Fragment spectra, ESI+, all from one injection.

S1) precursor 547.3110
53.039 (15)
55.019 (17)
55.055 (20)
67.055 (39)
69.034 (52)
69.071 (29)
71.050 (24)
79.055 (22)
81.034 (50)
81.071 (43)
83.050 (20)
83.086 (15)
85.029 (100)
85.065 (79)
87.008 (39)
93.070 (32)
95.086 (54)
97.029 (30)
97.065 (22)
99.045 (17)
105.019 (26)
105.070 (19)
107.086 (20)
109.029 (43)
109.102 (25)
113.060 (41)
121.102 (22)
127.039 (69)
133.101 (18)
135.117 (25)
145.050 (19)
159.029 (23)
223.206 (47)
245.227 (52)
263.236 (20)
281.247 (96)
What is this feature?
The ion is C27H47O11+. (p = 0.96). CE 27.5.

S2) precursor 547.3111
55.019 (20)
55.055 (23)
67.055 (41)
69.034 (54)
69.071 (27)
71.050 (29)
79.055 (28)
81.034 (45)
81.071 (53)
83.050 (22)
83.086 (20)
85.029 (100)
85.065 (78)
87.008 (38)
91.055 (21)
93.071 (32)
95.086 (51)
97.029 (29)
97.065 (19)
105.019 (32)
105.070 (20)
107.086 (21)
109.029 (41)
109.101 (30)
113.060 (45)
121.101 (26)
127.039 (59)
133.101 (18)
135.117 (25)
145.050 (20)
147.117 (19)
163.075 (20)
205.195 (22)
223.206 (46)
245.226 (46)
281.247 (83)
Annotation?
The ion is C27H47O11+. (p = 0.96). CE 27.5.

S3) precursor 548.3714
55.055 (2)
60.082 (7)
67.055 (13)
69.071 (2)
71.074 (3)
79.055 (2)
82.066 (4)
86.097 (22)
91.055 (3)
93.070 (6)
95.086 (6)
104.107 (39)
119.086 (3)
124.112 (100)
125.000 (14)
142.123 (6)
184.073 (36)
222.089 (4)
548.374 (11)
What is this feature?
LPC 20:2, C28H54NO7P, [M+H]+; lysophosphatidylcholine by its class-specific fragments. Double-bond position and branching are not determined. CE 27.5.

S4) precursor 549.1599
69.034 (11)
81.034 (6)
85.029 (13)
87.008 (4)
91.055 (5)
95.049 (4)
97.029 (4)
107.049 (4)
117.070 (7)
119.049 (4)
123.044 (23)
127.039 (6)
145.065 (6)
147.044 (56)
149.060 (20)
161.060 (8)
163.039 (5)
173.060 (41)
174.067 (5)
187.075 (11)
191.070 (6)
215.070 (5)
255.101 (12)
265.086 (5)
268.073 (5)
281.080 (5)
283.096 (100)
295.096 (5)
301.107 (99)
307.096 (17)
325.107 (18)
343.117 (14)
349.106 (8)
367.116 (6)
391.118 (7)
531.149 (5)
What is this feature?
C26H29O13+; most likely C26H28O13 as [M+H]+. No structure assigned. (p = 0.93). CE 27.5.

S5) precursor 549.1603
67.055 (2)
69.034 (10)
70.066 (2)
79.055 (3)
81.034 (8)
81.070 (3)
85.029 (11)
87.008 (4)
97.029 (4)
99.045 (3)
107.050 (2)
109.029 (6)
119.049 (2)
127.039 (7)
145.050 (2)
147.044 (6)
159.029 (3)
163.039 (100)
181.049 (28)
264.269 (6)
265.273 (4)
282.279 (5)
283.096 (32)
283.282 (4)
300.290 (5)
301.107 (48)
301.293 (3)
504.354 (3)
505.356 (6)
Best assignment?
C26H29O13+; most likely C26H28O13 as [M+H]+. No structure assigned. (p = 0.98). CE 27.5.

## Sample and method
Organism listed for the study: Morus alba
MS platform: Q Exactive
Title: Reference metabolome of Morus alba, several tissues, redundant spectra removed
